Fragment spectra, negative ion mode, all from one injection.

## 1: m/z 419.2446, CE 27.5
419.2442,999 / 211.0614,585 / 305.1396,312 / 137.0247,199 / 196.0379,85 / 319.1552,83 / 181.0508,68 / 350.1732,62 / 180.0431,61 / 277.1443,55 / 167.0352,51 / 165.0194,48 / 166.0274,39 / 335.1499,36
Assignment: Likely formula C24H36O6 ([M-H]-, ion C24H35O6-).
Annotated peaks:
  419.2442 C24H35O6- precursor
  350.1732 C19H26O6-•
  335.1499 C18H23O6- (loss of C6H12)
  319.1552 C18H23O5-
  305.1396 C17H21O5-
  277.1443 C16H21O4-
  211.0614 C10H11O5-
  196.0379 C9H8O5-•
  181.0508 C9H9O4-
  180.0431 C9H8O4-•
  167.0352 C8H7O4-
  165.0194 C8H5O4-
  137.0247 C7H5O3-

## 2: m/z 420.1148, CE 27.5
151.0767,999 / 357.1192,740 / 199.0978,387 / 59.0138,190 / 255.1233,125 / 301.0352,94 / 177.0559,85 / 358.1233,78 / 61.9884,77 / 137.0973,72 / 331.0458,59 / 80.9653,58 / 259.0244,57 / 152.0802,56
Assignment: Precursor ion composition C16H22NO12-; no structure assigned.
Annotated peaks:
  331.0458 C16H11O8- (loss of H11NO4)
  301.0352 C15H9O7-
  259.0244 C13H7O6-
  255.1233 C13H19O5-
  199.0978 C10H15O4-
  177.0559 C10H9O3-
  151.0767 C9H11O2-
  137.0973 C9H13O-
  59.0138 C2H3O2-

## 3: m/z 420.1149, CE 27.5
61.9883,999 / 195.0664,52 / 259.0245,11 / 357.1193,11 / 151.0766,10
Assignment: The ion is best explained as C16H22NO12-.
Annotated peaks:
  195.0664 C10H11O4-

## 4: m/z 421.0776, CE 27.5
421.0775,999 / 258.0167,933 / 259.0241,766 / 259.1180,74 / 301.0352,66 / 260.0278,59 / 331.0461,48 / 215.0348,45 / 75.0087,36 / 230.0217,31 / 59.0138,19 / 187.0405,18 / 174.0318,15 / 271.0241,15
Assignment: Likely formula C19H18O11 ([M-H]-, ion C19H17O11-). Class: Benzopyrans.
Candidates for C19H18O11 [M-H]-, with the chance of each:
  0.05 Norswertianolin, O=c1c2c(O)cc(O)cc2oc2c(O)ccc(OC3OC(CO)C(O)C(O)C3O)c12
  0.05 O=c1c2c(O)cc(OC3OC(CO)C(O)C(O)C3O)cc2oc2c(O)ccc(O)c12
  0.04 O=c1c2cc(O)cc(O)c2oc2c(OC3OC(CO)C(O)C(O)C3O)ccc(O)c12
  0.04 O=c1c2ccc(O)cc2oc2c(OC3OC(CO)C(O)C(O)C3O)c(O)cc(O)c12
  0.04 O=c1c2cc(O)c(O)cc2oc2cc(OCC3OC(O)C(O)C(O)C3O)cc(O)c12
  0.78 not listed
Annotated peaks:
  421.0775 C19H17O11- precursor
  331.0461 C16H11O8- (loss of C3H6O3)
  301.0352 C15H9O7-
  259.0241 C13H7O6-
  215.0348 C12H7O4-

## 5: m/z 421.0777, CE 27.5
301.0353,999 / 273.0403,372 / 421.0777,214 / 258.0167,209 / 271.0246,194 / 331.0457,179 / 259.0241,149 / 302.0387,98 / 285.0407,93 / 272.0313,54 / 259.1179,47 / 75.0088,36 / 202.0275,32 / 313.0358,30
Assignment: [M-H]- of C19H18O11: Mangiferin, O=c1c2cc(O)c(O)cc2oc2cc(O)c(C3OC(CO)C(O)C(O)C3O)c(O)c12, or an isomer much like it.
Candidates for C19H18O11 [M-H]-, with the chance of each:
  0.43 Mangiferin, O=c1c2cc(O)c(O)cc2oc2cc(O)c(C3OC(CO)C(O)C(O)C3O)c(O)c12
  0.15 Isomangiferin, O=c1c2cc(O)c(O)cc2oc2c(C3OC(CO)C(O)C(O)C3O)c(O)cc(O)c12
  0.42 not listed
Annotated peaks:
  421.0777 C19H17O11- precursor
  331.0457 C16H11O8- (loss of C3H6O3)
  301.0353 C15H9O7-
  285.0407 C15H9O6-
  273.0403 C14H9O6-
  259.0241 C13H7O6-

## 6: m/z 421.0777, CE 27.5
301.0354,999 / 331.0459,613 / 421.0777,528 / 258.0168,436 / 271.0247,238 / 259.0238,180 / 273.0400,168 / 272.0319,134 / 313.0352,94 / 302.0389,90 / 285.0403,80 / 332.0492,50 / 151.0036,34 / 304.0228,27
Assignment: [M-H]- of C19H18O11: Mangiferin, O=c1c2cc(O)c(O)cc2oc2cc(O)c(C3OC(CO)C(O)C(O)C3O)c(O)c12, or an isomer much like it. Class: Benzopyrans.
Candidates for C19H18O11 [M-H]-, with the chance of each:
  0.44 Mangiferin, O=c1c2cc(O)c(O)cc2oc2cc(O)c(C3OC(CO)C(O)C(O)C3O)c(O)c12
  0.15 Isomangiferin, O=c1c2cc(O)c(O)cc2oc2c(C3OC(CO)C(O)C(O)C3O)c(O)cc(O)c12
  0.41 not listed
Annotated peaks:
  421.0777 C19H17O11- precursor
  331.0459 C16H11O8- (loss of C3H6O3)
  313.0352 C16H9O7-
  301.0354 C15H9O7-
  285.0403 C15H9O6-
  273.0400 C14H9O6-
  272.0319 C14H8O6-•

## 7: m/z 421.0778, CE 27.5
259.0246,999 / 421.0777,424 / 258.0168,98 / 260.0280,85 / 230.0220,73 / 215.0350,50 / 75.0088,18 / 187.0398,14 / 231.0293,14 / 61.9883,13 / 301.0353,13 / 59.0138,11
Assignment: Likely formula C19H18O11 ([M-H]-, ion C19H17O11-). Class: Benzopyrans.
Candidates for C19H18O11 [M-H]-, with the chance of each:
  0.05 Norswertianolin, O=c1c2c(O)cc(O)cc2oc2c(O)ccc(OC3OC(CO)C(O)C(O)C3O)c12
  0.05 O=c1c2c(O)cc(OC3OC(CO)C(O)C(O)C3O)cc2oc2c(O)ccc(O)c12
  0.04 O=c1c2cc(O)cc(O)c2oc2c(OC3OC(CO)C(O)C(O)C3O)ccc(O)c12
  0.04 O=c1c2ccc(O)cc2oc2c(OC3OC(CO)C(O)C(O)C3O)c(O)cc(O)c12
  0.04 O=c1c2cc(O)c(O)cc2oc2cc(OCC3OC(O)C(O)C(O)C3O)cc(O)c12
  0.78 not listed
Annotated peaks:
  421.0777 C19H17O11- precursor
  259.0246 C13H7O6-
  215.0350 C12H7O4-

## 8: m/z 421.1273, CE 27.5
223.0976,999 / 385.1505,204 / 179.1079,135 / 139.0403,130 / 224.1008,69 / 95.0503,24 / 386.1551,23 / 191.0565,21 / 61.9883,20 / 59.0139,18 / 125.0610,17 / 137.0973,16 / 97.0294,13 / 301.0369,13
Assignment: Likely formula C18H26O9 ([M+Cl]-, ion C18H26ClO9-).
Annotated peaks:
  385.1505 C18H25O9- (loss of HCl)
  223.0976 C12H15O4-
  179.1079 C11H15O2-
  139.0403 C7H7O3-

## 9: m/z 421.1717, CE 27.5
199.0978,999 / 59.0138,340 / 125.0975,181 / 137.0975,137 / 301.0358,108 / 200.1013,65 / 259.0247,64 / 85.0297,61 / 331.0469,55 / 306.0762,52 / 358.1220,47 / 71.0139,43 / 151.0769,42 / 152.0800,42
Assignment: Ion formula C18H29O11-; adduct and structure open.
Annotated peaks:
  199.0978 C10H15O4-
  151.0769 C9H11O2-
  137.0975 C9H13O-
  125.0975 C8H13O-
  85.0297 C4H5O2-
  71.0139 C3H3O2-
  59.0138 C2H3O2-

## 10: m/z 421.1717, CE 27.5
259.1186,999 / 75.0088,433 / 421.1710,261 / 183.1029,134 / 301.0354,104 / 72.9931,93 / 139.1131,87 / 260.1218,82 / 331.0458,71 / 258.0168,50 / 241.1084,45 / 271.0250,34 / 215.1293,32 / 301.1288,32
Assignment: Likely formula C18H30O11 ([M-H]-, ion C18H29O11-).
Annotated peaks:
  421.1710 C18H29O11- precursor
  259.1186 C12H19O6-
  241.1084 C12H17O5-
  183.1029 C10H15O3-
  139.1131 C9H15O-
  75.0088 C2H3O3-
  72.9931 C2HO3-

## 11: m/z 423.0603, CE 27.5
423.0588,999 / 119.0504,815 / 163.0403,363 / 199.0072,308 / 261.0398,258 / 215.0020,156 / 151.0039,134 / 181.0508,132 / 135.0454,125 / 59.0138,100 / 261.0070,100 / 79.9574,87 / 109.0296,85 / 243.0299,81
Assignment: Likely formula C15H20O12S ([M-H]-, ion C15H19O12S-).
Candidates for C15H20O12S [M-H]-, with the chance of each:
  0.10 O=C(O)C(Cc1ccc(OS(=O)(=O)O)cc1)OC1OC(CO)C(O)C(O)C1O (in silico)
  0.06 O=C(OC1OC(CO)C(O)C(O)C1O)C(O)Cc1ccc(OS(=O)(=O)O)cc1 (in silico)
  0.84 not listed
Annotated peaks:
  423.0588 C15H19O12S- precursor
  261.0398 C13H9O6-
  261.0070 C9H9O7S-
  243.0299 C13H7O5-
  215.0020 C8H7O5S-
  199.0072 C8H7O4S-
  181.0508 C9H9O4-
  163.0403 C9H7O3-
  135.0454 C8H7O2-
  119.0504 C8H7O-
  109.0296 C6H5O2-
  59.0138 C2H3O2-

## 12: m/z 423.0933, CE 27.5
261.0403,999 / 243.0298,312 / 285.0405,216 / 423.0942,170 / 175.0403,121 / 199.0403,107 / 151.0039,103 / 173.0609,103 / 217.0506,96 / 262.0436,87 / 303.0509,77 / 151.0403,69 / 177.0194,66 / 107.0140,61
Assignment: Likely formula C19H20O11 ([M-H]-, ion C19H19O11-).
Annotated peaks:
  423.0942 C19H19O11- precursor
  303.0509 C15H11O7-
  285.0405 C15H9O6-
  261.0403 C13H9O6-
  243.0298 C13H7O5-
  217.0506 C12H9O4-
  199.0403 C12H7O3-
  177.0194 C9H5O4-
  175.0403 C10H7O3-
  173.0609 C11H9O2-
  151.0403 C8H7O3-

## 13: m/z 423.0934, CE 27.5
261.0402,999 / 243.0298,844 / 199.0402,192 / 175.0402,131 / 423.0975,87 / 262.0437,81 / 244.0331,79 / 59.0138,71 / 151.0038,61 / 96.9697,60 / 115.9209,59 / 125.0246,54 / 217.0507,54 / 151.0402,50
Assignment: Likely formula C19H20O11 ([M-H]-, ion C19H19O11-).
Annotated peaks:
  423.0975 C19H19O11- precursor
  261.0402 C13H9O6-
  243.0298 C13H7O5-
  217.0507 C12H9O4-
  199.0402 C12H7O3-
  175.0402 C10H7O3-
  151.0402 C8H7O3-
  125.0246 C6H5O3-
  59.0138 C2H3O2-

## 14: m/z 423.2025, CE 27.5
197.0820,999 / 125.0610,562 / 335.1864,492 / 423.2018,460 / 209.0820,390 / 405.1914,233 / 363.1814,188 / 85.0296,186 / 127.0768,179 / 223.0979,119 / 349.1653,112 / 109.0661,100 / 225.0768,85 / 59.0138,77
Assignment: Ion formula C22H31O8-; adduct and structure open.
Annotated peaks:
  423.2018 C22H31O8- precursor
  405.1914 C22H29O7- (loss of H2O)
  363.1814 C20H27O6- (loss of C2H4O2)
  349.1653 C19H25O6- (loss of C3H6O2)
  335.1864 C19H27O5- (loss of C3H4O3)
  225.0768 C11H13O5-
  223.0979 C12H15O4-
  209.0820 C11H13O4-
  197.0820 C10H13O4-
  127.0768 C7H11O2-
  125.0610 C7H9O2-
  109.0661 C7H9O-
  85.0296 C4H5O2-
  59.0138 C2H3O2-

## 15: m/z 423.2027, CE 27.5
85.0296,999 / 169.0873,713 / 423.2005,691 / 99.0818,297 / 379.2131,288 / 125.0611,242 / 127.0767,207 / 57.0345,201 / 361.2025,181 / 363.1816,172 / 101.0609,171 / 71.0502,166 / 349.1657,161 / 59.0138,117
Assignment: Ion formula C22H31O8-; adduct and structure open.
Annotated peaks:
  423.2005 C22H31O8- precursor
  379.2131 C21H31O6- (loss of CO2)
  363.1816 C20H27O6- (loss of C2H4O2)
  361.2025 C21H29O5- (loss of CH2O3)
  349.1657 C19H25O6- (loss of C3H6O2)
  169.0873 C9H13O3-
  127.0767 C7H11O2-
  125.0611 C7H9O2-
  101.0609 C5H9O2-
  99.0818 C6H11O-
  85.0296 C4H5O2-
  71.0502 C4H7O-
  59.0138 C2H3O2-
  57.0345 C3H5O-

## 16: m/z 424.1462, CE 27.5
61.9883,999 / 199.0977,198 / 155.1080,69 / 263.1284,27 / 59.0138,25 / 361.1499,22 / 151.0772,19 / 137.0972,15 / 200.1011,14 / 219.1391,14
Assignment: Level 4: C16H26NO12-.
Annotated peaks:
  199.0977 C10H15O4-
  155.1080 C9H15O2-

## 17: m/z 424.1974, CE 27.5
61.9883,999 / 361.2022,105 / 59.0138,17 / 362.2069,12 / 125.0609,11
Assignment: Ion formula probably C21H30NO8-.

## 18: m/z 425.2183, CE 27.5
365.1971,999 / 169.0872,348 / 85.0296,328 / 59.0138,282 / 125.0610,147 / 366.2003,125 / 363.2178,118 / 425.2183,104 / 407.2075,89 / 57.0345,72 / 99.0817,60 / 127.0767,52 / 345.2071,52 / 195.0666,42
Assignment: Ion formula C22H33O8-; adduct and structure open.
Annotated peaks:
  425.2183 C22H33O8- precursor
  407.2075 C22H31O7- (loss of H2O)
  365.1971 C20H29O6- (loss of C2H4O2)
  363.2178 C21H31O5- (loss of CH2O3)
  345.2071 C21H29O4- (loss of CH4O4)
  195.0666 C10H11O4-
  169.0872 C9H13O3-
  127.0767 C7H11O2-
  125.0610 C7H9O2-
  99.0817 C6H11O-
  85.0296 C4H5O2-
  59.0138 C2H3O2-
  57.0345 C3H5O-

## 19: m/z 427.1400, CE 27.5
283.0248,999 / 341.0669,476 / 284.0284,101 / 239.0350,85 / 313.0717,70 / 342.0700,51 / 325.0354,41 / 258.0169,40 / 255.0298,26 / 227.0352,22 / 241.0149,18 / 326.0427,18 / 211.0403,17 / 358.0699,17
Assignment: Ion formula probably C23H23O8-.
Annotated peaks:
  341.0669 C18H13O7- (loss of C5H10O)
  325.0354 C17H9O7-
  313.0717 C17H13O6-

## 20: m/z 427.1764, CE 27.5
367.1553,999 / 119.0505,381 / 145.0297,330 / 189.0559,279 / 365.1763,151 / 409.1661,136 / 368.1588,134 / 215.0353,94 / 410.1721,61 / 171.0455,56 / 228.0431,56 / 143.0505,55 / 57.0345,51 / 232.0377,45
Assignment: Ion formula C24H27O7-; adduct and structure open.
Annotated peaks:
  409.1661 C24H25O6- (loss of H2O)
  367.1553 C22H23O5- (loss of C2H4O2)
  365.1763 C23H25O4- (loss of CH2O3)
  215.0353 C12H7O4-
  189.0559 C11H9O3-
  171.0455 C11H7O2-
  145.0297 C9H5O2-
  143.0505 C10H7O-
  119.0505 C8H7O-
  57.0345 C3H5O-

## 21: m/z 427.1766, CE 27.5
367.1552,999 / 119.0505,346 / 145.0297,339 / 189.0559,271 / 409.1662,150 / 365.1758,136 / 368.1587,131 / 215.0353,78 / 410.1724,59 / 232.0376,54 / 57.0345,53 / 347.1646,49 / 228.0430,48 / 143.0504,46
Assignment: Ion formula C24H27O7-; adduct and structure open.
Annotated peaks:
  409.1662 C24H25O6- (loss of H2O)
  367.1552 C22H23O5- (loss of C2H4O2)
  365.1758 C23H25O4- (loss of CH2O3)
  347.1646 C23H23O3- (loss of CH4O4)
  215.0353 C12H7O4-
  189.0559 C11H9O3-
  145.0297 C9H5O2-
  143.0504 C10H7O-
  119.0505 C8H7O-
  57.0345 C3H5O-

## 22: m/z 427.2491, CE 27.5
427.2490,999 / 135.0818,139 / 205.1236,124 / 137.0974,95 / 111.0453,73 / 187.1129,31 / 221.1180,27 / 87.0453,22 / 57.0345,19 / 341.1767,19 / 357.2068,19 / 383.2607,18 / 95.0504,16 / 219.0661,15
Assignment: Ion formula C26H35O5-; adduct and structure open.
Annotated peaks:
  427.2490 C26H35O5- precursor
  383.2607 C25H35O3- (loss of CO2)
  357.2068 C22H29O4- (loss of C4H6O)
  341.1767 C21H25O4- (loss of C5H10O)
  221.1180 C13H17O3-
  219.0661 C12H11O4-
  205.1236 C13H17O2-
  187.1129 C13H15O-
  137.0974 C9H13O-
  135.0818 C9H11O-
  111.0453 C6H7O2-
  95.0504 C6H7O-
  87.0453 C4H7O2-
  57.0345 C3H5O-

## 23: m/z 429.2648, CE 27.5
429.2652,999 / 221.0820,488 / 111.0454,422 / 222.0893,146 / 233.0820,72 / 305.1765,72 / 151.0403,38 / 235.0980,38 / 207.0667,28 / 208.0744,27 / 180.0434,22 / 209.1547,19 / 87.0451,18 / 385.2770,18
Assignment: Ion formula C26H37O5-; adduct and structure open.
Annotated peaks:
  429.2652 C26H37O5- precursor
  305.1765 C18H25O4-
  235.0980 C13H15O4-
  233.0820 C13H13O4-
  222.0893 C12H14O4-•
  221.0820 C12H13O4-
  207.0667 C11H11O4-
  151.0403 C8H7O3-
  111.0454 C6H7O2-

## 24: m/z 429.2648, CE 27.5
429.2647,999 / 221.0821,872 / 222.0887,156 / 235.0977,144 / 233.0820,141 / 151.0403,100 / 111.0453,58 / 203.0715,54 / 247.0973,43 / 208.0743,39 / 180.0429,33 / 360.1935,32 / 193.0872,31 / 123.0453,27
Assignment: Ion formula C26H37O5-; adduct and structure open.
Annotated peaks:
  429.2647 C26H37O5- precursor
  247.0973 C14H15O4-
  235.0977 C13H15O4-
  233.0820 C13H13O4-
  221.0821 C12H13O4-
  203.0715 C12H11O3-
  151.0403 C8H7O3-
  111.0453 C6H7O2-

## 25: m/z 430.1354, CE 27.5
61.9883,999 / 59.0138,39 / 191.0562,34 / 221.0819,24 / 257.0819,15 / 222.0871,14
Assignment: Formula only (level 4): ion C18H24NO11-; adduct uncertain.

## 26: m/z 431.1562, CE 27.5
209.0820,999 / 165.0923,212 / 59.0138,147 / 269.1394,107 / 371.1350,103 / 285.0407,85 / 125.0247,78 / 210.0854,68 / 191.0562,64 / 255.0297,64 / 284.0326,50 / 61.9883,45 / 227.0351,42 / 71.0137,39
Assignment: Likely formula C17H24O9 ([M+CH3COO]-, ion C19H27O11-).
Annotated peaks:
  371.1350 C17H23O9- (loss of C2H4O2)
  269.1394 C14H21O5-
  227.0351 C13H7O4-
  209.0820 C11H13O4-
  191.0562 C7H11O6-
  165.0923 C10H13O2-
  125.0247 C6H5O3-
  59.0138 C2H3O2-

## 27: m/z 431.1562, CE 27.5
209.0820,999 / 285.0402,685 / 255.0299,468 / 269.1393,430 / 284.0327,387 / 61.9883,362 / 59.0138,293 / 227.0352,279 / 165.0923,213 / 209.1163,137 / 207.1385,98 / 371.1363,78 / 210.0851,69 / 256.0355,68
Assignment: Ion formula C19H27O11-; adduct and structure open.
Annotated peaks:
  371.1363 C17H23O9- (loss of C2H4O2)
  269.1393 C14H21O5-
  227.0352 C13H7O4-
  209.0820 C11H13O4-
  207.1385 C13H19O2-
  165.0923 C10H13O2-
  59.0138 C2H3O2-

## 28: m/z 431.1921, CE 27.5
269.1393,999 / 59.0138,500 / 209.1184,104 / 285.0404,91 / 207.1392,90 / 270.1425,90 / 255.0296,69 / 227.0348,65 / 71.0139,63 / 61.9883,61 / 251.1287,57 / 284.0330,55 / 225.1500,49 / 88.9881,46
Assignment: Likely formula C20H32O10 ([M-H]-, ion C20H31O10-).
Annotated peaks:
  269.1393 C14H21O5-
  251.1287 C14H19O4-
  227.0348 C13H7O4-
  225.1500 C13H21O3-
  209.1184 C12H17O3-
  207.1392 C13H19O2-
  88.9881 C2HO4-
  71.0139 C3H3O2-
  59.0138 C2H3O2-

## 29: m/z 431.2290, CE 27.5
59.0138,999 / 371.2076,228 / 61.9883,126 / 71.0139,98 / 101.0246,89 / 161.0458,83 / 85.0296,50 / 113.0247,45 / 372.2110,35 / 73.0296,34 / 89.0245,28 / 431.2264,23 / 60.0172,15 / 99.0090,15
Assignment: Level 3: related to the [M+HCOO]- ion of 3,5,5-Trimethyl-4-[3-(beta-D-glucopyranosyloxy)butyl]-2-cyclohexene-1-one, CC1=CC(=O)CC(C)(C)C1CCC(C)OC1OC(CO)C(O)C(O)C1O, with +CH2 (+14.0157 Da). (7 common, 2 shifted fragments) That gives C20H34O7 ([M+HCOO]-). Probably one more CH2 (methylated form or homolog); the site is not known. The scaffold is a hypothesis. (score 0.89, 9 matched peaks).
Annotated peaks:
  431.2264 C21H35O9- precursor
  371.2076 C19H31O7- (loss of C2H4O2)
  161.0458 C6H9O5-
  113.0247 C5H5O3-
  101.0246 C4H5O3-
  89.0245 C3H5O3-
  85.0296 C4H5O2-
  73.0296 C3H5O2-
  71.0139 C3H3O2-
  59.0138 C2H3O2-

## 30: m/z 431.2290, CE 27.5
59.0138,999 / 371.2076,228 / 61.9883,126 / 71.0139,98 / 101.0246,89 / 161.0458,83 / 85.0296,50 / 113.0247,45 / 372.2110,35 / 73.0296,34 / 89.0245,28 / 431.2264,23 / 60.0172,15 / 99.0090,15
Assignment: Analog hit: 3,5,5-Trimethyl-4-[3-(beta-D-glucopyranosyloxy)butyl]-2-cyclohexene-1-one | CC1=CC(=O)CC(C)(C)C1CCC(C)OC1OC(CO)C(O)C(O)C1O | [M+HCOO]- | delta +14.0157 | +CH2. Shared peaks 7, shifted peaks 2. Formula C20H34O7, [M+HCOO]-. Most simply one more CH2 (methylated form or homolog), position undetermined. Treat the relationship as a lead only. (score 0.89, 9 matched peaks).
Annotated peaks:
  431.2264 C21H35O9- precursor
  371.2076 C19H31O7- (loss of C2H4O2)
  161.0458 C6H9O5-
  113.0247 C5H5O3-
  101.0246 C4H5O3-
  89.0245 C3H5O3-
  85.0296 C4H5O2-
  73.0296 C3H5O2-
  71.0139 C3H3O2-
  59.0138 C2H3O2-

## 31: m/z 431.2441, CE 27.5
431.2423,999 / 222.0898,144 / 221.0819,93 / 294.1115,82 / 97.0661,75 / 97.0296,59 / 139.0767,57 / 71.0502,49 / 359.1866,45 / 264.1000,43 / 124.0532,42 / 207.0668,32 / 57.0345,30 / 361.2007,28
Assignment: Likely formula C25H36O6 ([M-H]-, ion C25H35O6-).
Annotated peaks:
  431.2423 C25H35O6- precursor
  359.1866 C21H27O5- (loss of C4H8O)
  294.1115 C15H18O6-•
  264.1000 C14H16O5-•
  222.0898 C12H14O4-•
  221.0819 C12H13O4-
  207.0668 C11H11O4-
  139.0767 C8H11O2-
  124.0532 C7H8O2-•
  97.0661 C6H9O-
  97.0296 C5H5O2-
  71.0502 C4H7O-
  57.0345 C3H5O-

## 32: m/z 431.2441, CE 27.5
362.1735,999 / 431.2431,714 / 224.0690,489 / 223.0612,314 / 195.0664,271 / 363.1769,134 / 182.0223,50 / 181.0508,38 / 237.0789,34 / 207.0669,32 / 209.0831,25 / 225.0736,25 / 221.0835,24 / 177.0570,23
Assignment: Likely formula C25H36O6 ([M-H]-, ion C25H35O6-).
Candidates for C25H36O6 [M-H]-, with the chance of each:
  0.19 C=C(C)C1CCC(C)(O)C1CC1=C(O)C(O)(CC=C(C)C)C(=O)C(C(=O)C(C)C)=C1O (in silico)
  0.06 Colupdox a, CC(C)=CCC12CC(C(C)(C)O)OC1=C(CC1OC1(C)C)C(O)=C(C(=O)C(C)C)C2=O
  0.75 not listed
Annotated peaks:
  431.2431 C25H35O6- precursor
  362.1735 C20H26O6-•
  224.0690 C11H12O5-•
  223.0612 C11H11O5-
  195.0664 C10H11O4-

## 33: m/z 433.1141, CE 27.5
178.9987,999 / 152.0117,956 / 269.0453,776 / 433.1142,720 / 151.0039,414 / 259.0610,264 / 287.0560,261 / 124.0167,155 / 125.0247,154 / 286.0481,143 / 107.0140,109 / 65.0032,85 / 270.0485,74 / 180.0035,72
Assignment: Putatively Engeletin (C21H22O10, [M-H]-): CC1OC(OC2C(=O)c3c(O)cc(O)cc3OC2c2ccc(O)cc2)C(O)C(O)C1O Isomers are not excluded. (Phenylpropanoids and polyketides / Flavonoids).
Annotated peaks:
  433.1142 C21H21O10- precursor
  287.0560 C15H11O6-
  286.0481 C15H10O6-•
  269.0453 C15H9O5-
  259.0610 C14H11O5-
  152.0117 C7H4O4-•
  125.0247 C6H5O3-
  124.0167 C6H4O3-•
  65.0032 C4HO-

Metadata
Source given for the study: Hypericum longistylum
MS platform: Q Exactive
Project: Reference metabolome of Hypericum longistylum, several tissues, redundant spectra removed
